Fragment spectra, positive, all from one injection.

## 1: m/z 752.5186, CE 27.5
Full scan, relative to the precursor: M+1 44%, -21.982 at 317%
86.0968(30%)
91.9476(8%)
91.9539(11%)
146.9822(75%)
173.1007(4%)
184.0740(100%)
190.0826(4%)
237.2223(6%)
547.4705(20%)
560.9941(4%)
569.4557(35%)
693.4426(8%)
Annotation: The ion is C40H76NNaO8P+. Likely class: Glycerophospholipids. tR 433 s.
Assigned peaks: 86.0968 = C5H12N+; 146.9822 = C2H5NaO4P+; 237.2223 = C16H29O+; 693.4426 = C37H67NaO8P+ (loss of C3H9N)

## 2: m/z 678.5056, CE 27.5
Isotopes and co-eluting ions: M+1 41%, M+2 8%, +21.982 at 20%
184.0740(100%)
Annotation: Likely formula C36H72NO8P ([M+H]+, ion C36H73NO8P+). Likely class: Glycerophospholipids. tR 436 s.
Assigned peaks: 184.0740 = C5H15NO4P+

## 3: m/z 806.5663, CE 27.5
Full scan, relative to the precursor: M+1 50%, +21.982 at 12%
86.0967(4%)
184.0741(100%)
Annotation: Lipid PC 38:6 (C46H80NO8P, [M+H]+); chains and positions are not fixed. tR 458 s.
Assigned peaks: 86.0967 = C5H12N+; 184.0741 = C5H15NO4P+

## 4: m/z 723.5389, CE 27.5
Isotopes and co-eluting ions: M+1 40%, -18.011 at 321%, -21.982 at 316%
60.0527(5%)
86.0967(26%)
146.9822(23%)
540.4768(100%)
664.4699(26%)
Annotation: Lipid SM 34:2;O2 (C39H77N2O6P, [M+Na]+); chains and positions are not fixed. tR 433 s.
Assigned peaks: 86.0967 = C5H12N+; 146.9822 = C2H5NaO4P+; 664.4699 = C36H68NNaO6P+ (loss of C3H9N)

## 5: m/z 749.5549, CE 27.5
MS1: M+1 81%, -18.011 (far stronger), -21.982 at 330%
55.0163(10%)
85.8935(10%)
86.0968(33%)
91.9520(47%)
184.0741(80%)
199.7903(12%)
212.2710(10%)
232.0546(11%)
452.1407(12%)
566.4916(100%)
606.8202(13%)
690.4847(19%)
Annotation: Lipid SM 36:3;O2 (C41H79N2O6P, [M+Na]+); chains and positions are not fixed. tR 445 s.
Assigned peaks: 55.0163 = CH4NaO+; 86.0968 = C5H12N+; 690.4847 = C38H70NNaO6P+ (loss of C3H9N)

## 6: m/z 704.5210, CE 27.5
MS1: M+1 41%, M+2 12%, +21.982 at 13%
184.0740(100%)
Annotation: Lipid PC 30:1 (C38H74NO8P, [M+H]+); chains and positions are not fixed. tR 448 s.
Assigned peaks: 184.0740 = C5H15NO4P+

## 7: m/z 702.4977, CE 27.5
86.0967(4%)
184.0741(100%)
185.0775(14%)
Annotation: Likely formula C38H72NO8P ([M+H]+, ion C38H73NO8P+). Likely class: Glycerophospholipids. tR 437 s.
Assigned peaks: 86.0967 = C5H12N+; 184.0741 = C5H15NO4P+

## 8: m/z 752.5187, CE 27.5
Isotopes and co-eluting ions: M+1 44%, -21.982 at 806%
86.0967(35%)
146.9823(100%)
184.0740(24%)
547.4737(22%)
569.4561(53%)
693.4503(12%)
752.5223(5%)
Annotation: The ion is C40H76NNaO8P+. Likely class: Glycerophospholipids. tR 458 s.
Assigned peaks: 86.0967 = C5H12N+; 146.9823 = C2H5NaO4P+; 693.4503 = C37H67NaO8P+ (loss of C3H9N); 752.5223 = C40H76NNaO8P+ precursor

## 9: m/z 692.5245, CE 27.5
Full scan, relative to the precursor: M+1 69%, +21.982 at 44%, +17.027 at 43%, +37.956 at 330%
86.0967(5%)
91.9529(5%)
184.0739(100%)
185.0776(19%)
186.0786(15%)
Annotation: [M+H]+ of PC 29:0, C37H74NO8P (rule-based lipid annotation). tR 455 s.
Assigned peaks: 86.0967 = C5H12N+; 184.0739 = C5H15NO4P+

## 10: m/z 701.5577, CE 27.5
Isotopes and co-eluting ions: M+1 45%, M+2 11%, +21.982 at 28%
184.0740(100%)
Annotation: Likely formula C39H77N2O6P ([M+H]+, ion C39H78N2O6P+). tR 430 s.
Assigned peaks: 184.0740 = C5H15NO4P+

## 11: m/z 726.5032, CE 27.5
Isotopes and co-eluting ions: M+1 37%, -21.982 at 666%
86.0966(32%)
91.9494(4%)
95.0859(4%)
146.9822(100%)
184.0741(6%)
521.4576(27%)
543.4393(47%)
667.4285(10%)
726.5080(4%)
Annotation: Lipid PC 30:1 (C38H74NO8P, [M+Na]+); chains and positions are not fixed. tR 444 s.
Assigned peaks: 86.0966 = C5H12N+; 95.0859 = C7H11+; 146.9822 = C2H5NaO4P+; 667.4285 = C35H65NaO8P+ (loss of C3H9N); 726.5080 = C38H74NNaO8P+ precursor

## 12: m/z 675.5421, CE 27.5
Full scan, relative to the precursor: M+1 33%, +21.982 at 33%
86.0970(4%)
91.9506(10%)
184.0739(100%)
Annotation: Lipid: SM 32:1;O2 (C37H75N2O6P, [M+H]+). tR 449 s.
Assigned peaks: 86.0970 = C5H12N+; 184.0739 = C5H15NO4P+

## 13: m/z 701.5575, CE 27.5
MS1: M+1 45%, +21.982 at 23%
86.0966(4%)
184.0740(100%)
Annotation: Likely formula C39H77N2O6P ([M+H]+, ion C39H78N2O6P+). tR 454 s.
Assigned peaks: 86.0966 = C5H12N+; 184.0740 = C5H15NO4P+

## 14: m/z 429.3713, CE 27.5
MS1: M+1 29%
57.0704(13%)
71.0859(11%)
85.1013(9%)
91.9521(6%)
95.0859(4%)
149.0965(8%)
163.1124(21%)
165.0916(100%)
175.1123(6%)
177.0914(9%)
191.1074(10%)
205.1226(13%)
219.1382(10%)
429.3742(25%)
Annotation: The ion is C29H49O2+. Likely class: Prenol lipids. tR 451 s.
Assigned peaks: 57.0704 = C4H9+; 71.0859 = C5H11+; 85.1013 = C6H13+; 95.0859 = C7H11+; 149.0965 = C10H13O+; 163.1124 = C11H15O+; 165.0916 = C10H13O2+; 175.1123 = C12H15O+; 177.0914 = C11H13O2+; 191.1074 = C12H15O2+; 205.1226 = C13H17O2+; 219.1382 = C14H19O2+; 429.3742 = C29H49O2+ precursor
Possible structures (probability): Cc1c(C)c2c(c(C)c1O)C=CC(C)(CCCC(C)CCCC(C)CCCC(C)C)O2 as [M+H]+, p=12%; Tocopherylquinone, CC1=C(C)C(=O)C(CCC(C)(O)CCCC(C)CCCC(C)CCCC(C)C)=C(C)C1=O as [M+H-H2O]+, p=9%; Cc1c(C)c2c(c(C)c1O)CCC(C)(CCCC(C)CCCC(C)CCCC(C)(C)O)O2 as [M+H-H2O]+, p=4%; 13-hydroxy-alpha-tocopherol, Cc1c(C)c2c(c(C)c1O)CCC(C)(CCCC(C)CCCC(C)CCCC(C)CO)O2 as [M+H-H2O]+, p=3%; none of these, p=72%

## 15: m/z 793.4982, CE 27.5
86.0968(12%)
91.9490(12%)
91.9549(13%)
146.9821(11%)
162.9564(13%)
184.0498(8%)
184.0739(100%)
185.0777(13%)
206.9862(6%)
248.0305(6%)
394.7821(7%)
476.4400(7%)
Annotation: Unassigned. tR 442 s.

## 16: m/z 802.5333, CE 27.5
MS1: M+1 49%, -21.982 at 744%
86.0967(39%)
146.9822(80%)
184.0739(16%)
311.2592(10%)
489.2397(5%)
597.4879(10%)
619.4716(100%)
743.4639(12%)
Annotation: Likely formula C44H78NO8P ([M+Na]+, ion C44H78NNaO8P+). Likely class: Glycerophospholipids. tR 448 s.
Assigned peaks: 86.0967 = C5H12N+; 146.9822 = C2H5NaO4P+; 489.2397 = C25H39NaO6P+; 743.4639 = C41H69NaO8P+ (loss of C3H9N)

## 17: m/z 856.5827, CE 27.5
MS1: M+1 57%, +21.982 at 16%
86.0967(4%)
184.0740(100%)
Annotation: PC 42:9, C50H82NO8P, [M+H]+; phosphatidylcholine by its class-specific fragments. tR 458 s.
Assigned peaks: 86.0967 = C5H12N+; 184.0740 = C5H15NO4P+

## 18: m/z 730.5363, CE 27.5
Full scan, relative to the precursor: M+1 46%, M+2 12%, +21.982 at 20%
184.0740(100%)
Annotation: The ion is C40H77NO8P+. tR 439 s.
Assigned peaks: 184.0740 = C5H15NO4P+

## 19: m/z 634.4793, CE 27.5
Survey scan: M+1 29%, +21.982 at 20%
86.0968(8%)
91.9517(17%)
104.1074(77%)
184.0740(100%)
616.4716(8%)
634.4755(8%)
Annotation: Likely formula C34H68NO7P ([M+H]+, ion C34H69NO7P+). Likely class: Glycerophospholipids. tR 433 s.
Assigned peaks: 86.0968 = C5H12N+; 104.1074 = C5H14NO+; 184.0740 = C5H15NO4P+; 616.4716 = C34H67NO6P+ (loss of H2O); 634.4755 = C34H69NO7P+ precursor

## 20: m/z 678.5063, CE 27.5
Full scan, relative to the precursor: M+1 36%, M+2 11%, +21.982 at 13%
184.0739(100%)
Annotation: [M+H]+ of PC 28:0, C36H72NO8P (rule-based lipid annotation). tR 462 s.
Assigned peaks: 184.0739 = C5H15NO4P+

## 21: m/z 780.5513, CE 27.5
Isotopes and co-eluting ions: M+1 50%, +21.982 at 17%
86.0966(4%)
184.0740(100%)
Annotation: Likely formula C44H78NO8P ([M+H]+, ion C44H79NO8P+). Likely class: Glycerophospholipids. tR 442 s.
Assigned peaks: 86.0966 = C5H12N+; 184.0740 = C5H15NO4P+

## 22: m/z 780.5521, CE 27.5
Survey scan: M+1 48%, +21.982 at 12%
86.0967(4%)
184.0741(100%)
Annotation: PC 36:5, C44H78NO8P, [M+H]+; phosphatidylcholine by its class-specific fragments. tR 465 s.
Assigned peaks: 86.0967 = C5H12N+; 184.0741 = C5H15NO4P+

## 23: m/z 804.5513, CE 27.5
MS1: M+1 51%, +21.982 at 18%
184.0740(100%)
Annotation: Lipid PC 38:7 (C46H78NO8P, [M+H]+); chains and positions are not fixed. tR 433 s.
Assigned peaks: 184.0740 = C5H15NO4P+

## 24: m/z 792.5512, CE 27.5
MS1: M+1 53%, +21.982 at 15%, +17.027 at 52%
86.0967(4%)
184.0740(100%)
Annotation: Best ion formula, uncertain: C45H79NO8P+. tR 455 s.
Assigned peaks: 86.0967 = C5H12N+; 184.0740 = C5H15NO4P+

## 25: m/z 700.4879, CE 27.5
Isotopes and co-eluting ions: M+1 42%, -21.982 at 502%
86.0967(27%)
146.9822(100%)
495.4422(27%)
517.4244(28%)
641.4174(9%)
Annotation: [M+Na]+ of PC 28:0, C36H72NO8P; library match, given at the level the spectrum supports. tR 436 s.
Assigned peaks: 86.0967 = C5H12N+; 146.9822 = C2H5NaO4P+

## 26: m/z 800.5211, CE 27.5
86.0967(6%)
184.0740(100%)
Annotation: Likely formula C46H74NO8P ([M+H]+, ion C46H75NO8P+). Likely class: Glycerophospholipids. tR 434 s.
Assigned peaks: 86.0967 = C5H12N+; 184.0740 = C5H15NO4P+

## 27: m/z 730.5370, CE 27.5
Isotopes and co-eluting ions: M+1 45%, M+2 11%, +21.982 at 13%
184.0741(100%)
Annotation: The ion is C40H77NO8P+. Likely class: Glycerophospholipids. tR 465 s.
Assigned peaks: 184.0741 = C5H15NO4P+

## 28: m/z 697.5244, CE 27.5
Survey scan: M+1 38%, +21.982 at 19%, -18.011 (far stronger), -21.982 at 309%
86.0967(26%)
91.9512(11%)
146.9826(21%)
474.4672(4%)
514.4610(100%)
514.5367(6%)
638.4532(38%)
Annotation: Lipid SM 32:1;O2 (C37H75N2O6P, [M+Na]+); chains and positions are not fixed. tR 433 s.
Assigned peaks: 86.0967 = C5H12N+; 146.9826 = C2H5NaO4P+; 638.4532 = C34H66NNaO6P+ (loss of C3H9N)

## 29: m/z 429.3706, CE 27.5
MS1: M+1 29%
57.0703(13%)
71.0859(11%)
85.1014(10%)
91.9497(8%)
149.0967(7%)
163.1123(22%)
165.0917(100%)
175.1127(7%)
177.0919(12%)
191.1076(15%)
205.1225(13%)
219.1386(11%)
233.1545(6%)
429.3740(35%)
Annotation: The ion is C29H49O2+. Likely class: Prenol lipids. tR 428 s.
Assigned peaks: 57.0703 = C4H9+; 71.0859 = C5H11+; 85.1014 = C6H13+; 149.0967 = C10H13O+; 163.1123 = C11H15O+; 165.0917 = C10H13O2+; 175.1127 = C12H15O+; 177.0919 = C11H13O2+; 191.1076 = C12H15O2+; 205.1225 = C13H17O2+; 219.1386 = C14H19O2+; 233.1545 = C15H21O2+; 429.3740 = C29H49O2+ precursor
Possible structures (probability): Cc1c(C)c2c(c(C)c1O)C=CC(C)(CCCC(C)CCCC(C)CCCC(C)C)O2 as [M+H]+, p=12%; Tocopherylquinone, CC1=C(C)C(=O)C(CCC(C)(O)CCCC(C)CCCC(C)CCCC(C)C)=C(C)C1=O as [M+H-H2O]+, p=9%; Cc1c(C)c2c(c(C)c1O)CCC(C)(CCCC(C)CCCC(C)CCCC(C)(C)O)O2 as [M+H-H2O]+, p=4%; 13-hydroxy-alpha-tocopherol, Cc1c(C)c2c(c(C)c1O)CCC(C)(CCCC(C)CCCC(C)CCCC(C)CO)O2 as [M+H-H2O]+, p=3%; none of these, p=72%

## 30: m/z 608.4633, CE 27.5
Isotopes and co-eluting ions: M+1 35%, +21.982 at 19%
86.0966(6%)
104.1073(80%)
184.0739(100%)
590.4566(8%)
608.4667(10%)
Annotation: Lipid: LPC 24:0 (C32H66NO7P, [M+H]+). tR 442 s.
Assigned peaks: 86.0966 = C5H12N+; 104.1073 = C5H14NO+; 184.0739 = C5H15NO4P+; 590.4566 = C32H65NO6P+ (loss of H2O); 608.4667 = C32H67NO7P+ precursor

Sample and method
Sample origin: Mus musculus
Mass spectrometer: Thermo Q Exactive Orbitrap
Material: blood plasma
Medium: linoleic acid-enriched diet
Treatment: vehicle
Sample metadata: sample source: Plasma; diet: LA; chromatography: Reversed phase; Thermo Acclaim C30 (150 x 2.1mm,3um)
Study: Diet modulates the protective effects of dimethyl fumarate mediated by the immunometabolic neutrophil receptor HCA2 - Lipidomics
